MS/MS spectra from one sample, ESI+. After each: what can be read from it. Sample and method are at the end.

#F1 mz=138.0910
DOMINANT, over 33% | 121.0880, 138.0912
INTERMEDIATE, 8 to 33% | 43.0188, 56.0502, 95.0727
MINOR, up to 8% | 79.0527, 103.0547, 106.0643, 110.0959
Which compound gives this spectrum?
Ion formula C8H12NO+; adduct and structure open. (p = 0.99).
Candidates, with the chance of each: 0.17 2,4,6-Trimethylpyridine 1-oxide, Cc1cc(C)[n+]([O-])c(C)c1 as [M+H]+; 0.09 1-hydroxy-3,4,5-trimethylpyridin-1-ium, Cc1c[n+](O)cc(C)c1C as [M]+; 0.09 1-hydroxy-2,3,4-trimethylpyridin-1-ium, Cc1cc[n+](O)c(C)c1C as [M]+; 0.08 1-hydroxy-2,3,6-trimethylpyridin-1-ium, Cc1ccc(C)[n+](O)c1C as [M]+; 0.04 2,4,5-trimethyl-1-oxidopyridin-1-ium, Cc1cc(C)[n+]([O-])cc1C as [M+H]+; 0.53 not listed

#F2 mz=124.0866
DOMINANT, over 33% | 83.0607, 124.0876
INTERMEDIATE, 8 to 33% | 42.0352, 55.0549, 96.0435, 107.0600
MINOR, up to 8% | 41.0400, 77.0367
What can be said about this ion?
Ion formula C6H10N3+; adduct and structure open. Likely class: Diazines. (p = 1.00).

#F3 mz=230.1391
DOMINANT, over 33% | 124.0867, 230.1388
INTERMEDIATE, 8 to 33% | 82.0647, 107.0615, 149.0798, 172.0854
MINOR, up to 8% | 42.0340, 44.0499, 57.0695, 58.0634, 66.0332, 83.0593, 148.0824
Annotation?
Ion formula C12H16N5+; adduct and structure open. Likely class: Diazines. (p = 0.94).

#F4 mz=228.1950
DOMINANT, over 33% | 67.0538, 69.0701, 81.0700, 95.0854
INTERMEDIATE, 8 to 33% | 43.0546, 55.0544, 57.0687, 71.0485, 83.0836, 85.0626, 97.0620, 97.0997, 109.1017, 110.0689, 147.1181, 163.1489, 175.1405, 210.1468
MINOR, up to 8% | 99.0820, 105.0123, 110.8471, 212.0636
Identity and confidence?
Ion formula C13H26NO2+; adduct and structure open. (p = 1.00).

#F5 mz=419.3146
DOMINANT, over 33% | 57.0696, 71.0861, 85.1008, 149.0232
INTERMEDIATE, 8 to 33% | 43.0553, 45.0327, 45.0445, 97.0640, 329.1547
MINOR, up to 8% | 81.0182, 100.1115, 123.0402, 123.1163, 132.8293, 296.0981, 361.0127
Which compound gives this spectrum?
Main product ions: 149.0232 C8H5O3+, 85.1008 C6H13+, 71.0861 C5H11+. [M+H]+, C26H42O4, CC(CCOC(=O)c1ccccc1C(=O)OCCC(C)CC(C)(C)C)CC(C)(C)C, Bis(3,5,5-trimethylhexyl) phthalate [level 2] Stereochemistry is not determined. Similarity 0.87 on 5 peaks.

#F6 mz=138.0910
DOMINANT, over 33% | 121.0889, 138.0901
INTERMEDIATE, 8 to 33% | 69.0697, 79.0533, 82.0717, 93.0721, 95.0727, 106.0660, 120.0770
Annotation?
Main product ions: 106.0660 C7H8N+, 79.0533 C6H7+, 69.0697 C5H9+. Ion formula C8H12NO+; adduct and structure open. (p = 1.00).
Candidates, with the chance of each: 0.24 2,4,6-Trimethylpyridine 1-oxide, Cc1cc(C)[n+]([O-])c(C)c1 as [M+H]+; 0.13 1-hydroxy-2,4,5-trimethylpyridin-1-ium, Cc1cc(C)[n+](O)cc1C as [M]+; 0.09 1-hydroxy-2,3,6-trimethylpyridin-1-ium, Cc1ccc(C)[n+](O)c1C as [M]+; 0.07 1-hydroxy-2,3,4-trimethylpyridin-1-ium, Cc1cc[n+](O)c(C)c1C as [M]+; 0.04 2,3,5-trimethyl-1-oxidopyridin-1-ium, Cc1cc(C)c(C)[n+]([O-])c1 as [M+H]+; 0.43 not listed

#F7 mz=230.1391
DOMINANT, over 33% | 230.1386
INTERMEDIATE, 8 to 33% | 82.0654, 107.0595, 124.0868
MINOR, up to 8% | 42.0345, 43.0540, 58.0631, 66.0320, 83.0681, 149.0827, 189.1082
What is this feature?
Fragment formulas: 124.0868 C6H10N3+, 107.0595 C6H7N2+, 82.0654 C5H8N+. Ion formula C12H16N5+; adduct and structure open. Likely class: Diazines. (p = 0.94).

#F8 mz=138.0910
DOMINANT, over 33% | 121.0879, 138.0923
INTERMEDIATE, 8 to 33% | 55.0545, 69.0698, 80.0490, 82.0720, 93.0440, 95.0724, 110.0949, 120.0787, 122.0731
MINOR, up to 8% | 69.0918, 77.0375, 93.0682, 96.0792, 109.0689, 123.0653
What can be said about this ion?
Ion formula C8H12NO+; adduct and structure open. (p = 0.96).
Candidates for C8H12NO [M]+, with the chance of each: 0.16 1-hydroxy-3,4,5-trimethylpyridin-1-ium, Cc1c[n+](O)cc(C)c1C; 0.84 not listed

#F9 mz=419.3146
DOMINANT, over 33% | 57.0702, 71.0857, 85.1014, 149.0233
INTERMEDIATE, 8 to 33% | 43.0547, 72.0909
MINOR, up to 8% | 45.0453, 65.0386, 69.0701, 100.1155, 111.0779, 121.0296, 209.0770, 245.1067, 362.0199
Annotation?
[M+H]+, C26H42O4, CC(C)CCCCCCOC(=O)c1ccccc1C(=O)OCCCCCCC(C)C, Diisononyl phthalate [level 2] Could also be Bis(3,5,5-trimethylhexyl) phthalate (CC(CCOC(=O)c1ccccc1C(=O)OCCC(C)CC(C)(C)C)CC(C)(C)C). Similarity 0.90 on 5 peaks.

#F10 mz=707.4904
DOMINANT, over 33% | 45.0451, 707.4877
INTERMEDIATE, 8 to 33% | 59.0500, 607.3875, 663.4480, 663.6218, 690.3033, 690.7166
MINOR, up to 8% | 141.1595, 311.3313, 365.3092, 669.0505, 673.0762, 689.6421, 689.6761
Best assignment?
Unassigned.

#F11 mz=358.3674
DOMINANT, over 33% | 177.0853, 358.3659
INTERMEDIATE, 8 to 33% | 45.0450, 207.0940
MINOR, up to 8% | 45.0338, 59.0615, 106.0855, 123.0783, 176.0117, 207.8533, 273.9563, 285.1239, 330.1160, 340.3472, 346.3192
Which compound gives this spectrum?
Unassigned.

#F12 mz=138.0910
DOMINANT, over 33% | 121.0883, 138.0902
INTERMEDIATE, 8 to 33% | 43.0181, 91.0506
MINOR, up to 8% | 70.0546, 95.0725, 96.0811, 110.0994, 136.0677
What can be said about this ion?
Ion formula C8H12NO+; adduct and structure open. (p = 0.99).
Candidates, with the chance of each: 0.17 2,4,6-Trimethylpyridine 1-oxide, Cc1cc(C)[n+]([O-])c(C)c1 as [M+H]+; 0.09 1-hydroxy-3,4,5-trimethylpyridin-1-ium, Cc1c[n+](O)cc(C)c1C as [M]+; 0.09 1-hydroxy-2,3,4-trimethylpyridin-1-ium, Cc1cc[n+](O)c(C)c1C as [M]+; 0.08 1-hydroxy-2,3,6-trimethylpyridin-1-ium, Cc1ccc(C)[n+](O)c1C as [M]+; 0.04 2,4,5-trimethyl-1-oxidopyridin-1-ium, Cc1cc(C)[n+]([O-])cc1C as [M+H]+; 0.53 not listed

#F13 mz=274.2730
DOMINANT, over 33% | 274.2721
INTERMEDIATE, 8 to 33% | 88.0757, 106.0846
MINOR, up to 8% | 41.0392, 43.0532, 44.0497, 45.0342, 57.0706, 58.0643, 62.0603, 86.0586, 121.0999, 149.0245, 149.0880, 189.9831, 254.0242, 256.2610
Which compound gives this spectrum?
Fragment formulas: 88.0757 C4H10NO+, 58.0643 C3H8N+, 57.0706 C4H9+. Ion formula C16H36NO2+; adduct and structure open. (p = 1.00).
Candidates, with the chance of each: 0.30 Lauryldiethanolamine, CCCCCCCCCCCCN(CCO)CCO as [M+H]+; 0.09 Palmitic acid, CCCCCCCCCCCCCCCC(=O)O as [M+NH4]+; 0.61 not listed

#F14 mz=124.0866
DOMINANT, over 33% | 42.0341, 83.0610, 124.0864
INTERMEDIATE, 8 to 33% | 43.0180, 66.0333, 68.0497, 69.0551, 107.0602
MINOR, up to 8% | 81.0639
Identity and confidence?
Ion formula C6H10N3+; adduct and structure open. (p = 1.00).

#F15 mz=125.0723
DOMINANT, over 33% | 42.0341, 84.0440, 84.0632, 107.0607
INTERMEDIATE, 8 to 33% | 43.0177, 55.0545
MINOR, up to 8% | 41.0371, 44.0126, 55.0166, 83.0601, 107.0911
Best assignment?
Ion formula C6H9N2O+; adduct and structure open. (p = 0.91).

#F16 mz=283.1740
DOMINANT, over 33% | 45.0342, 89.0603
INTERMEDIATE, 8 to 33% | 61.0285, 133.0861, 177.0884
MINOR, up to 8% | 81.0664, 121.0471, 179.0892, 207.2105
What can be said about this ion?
Best structure, with high confidence: Hexaethylene glycol, OCCOCCOCCOCCOCCOCCO (C12H26O7, [M+H]+). (p = 0.95).
Candidates for C12H26O7 [M+H]+, with the chance of each: 0.95 Hexaethylene glycol, OCCOCCOCCOCCOCCOCCO; 0.05 not listed

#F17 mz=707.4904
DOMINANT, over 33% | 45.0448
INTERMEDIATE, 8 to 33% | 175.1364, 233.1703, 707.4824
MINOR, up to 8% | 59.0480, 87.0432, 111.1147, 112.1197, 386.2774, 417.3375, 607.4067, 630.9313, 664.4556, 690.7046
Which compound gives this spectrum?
No annotation.

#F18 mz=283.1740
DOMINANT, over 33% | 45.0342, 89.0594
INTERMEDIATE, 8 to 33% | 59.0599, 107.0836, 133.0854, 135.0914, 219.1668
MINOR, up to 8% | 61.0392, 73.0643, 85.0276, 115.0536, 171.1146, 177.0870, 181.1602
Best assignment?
Best structure, with high confidence: Hexaethylene glycol, OCCOCCOCCOCCOCCOCCO (C12H26O7, [M+H]+). Likely class: Organooxygen compounds. (p = 0.92).
Candidates for C12H26O7 [M+H]+, with the chance of each: 0.92 Hexaethylene glycol, OCCOCCOCCOCCOCCOCCO; 0.08 not listed

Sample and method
Sample origin: Homo sapiens
Acquired on: 6545 Q-TOF LC/MS
Study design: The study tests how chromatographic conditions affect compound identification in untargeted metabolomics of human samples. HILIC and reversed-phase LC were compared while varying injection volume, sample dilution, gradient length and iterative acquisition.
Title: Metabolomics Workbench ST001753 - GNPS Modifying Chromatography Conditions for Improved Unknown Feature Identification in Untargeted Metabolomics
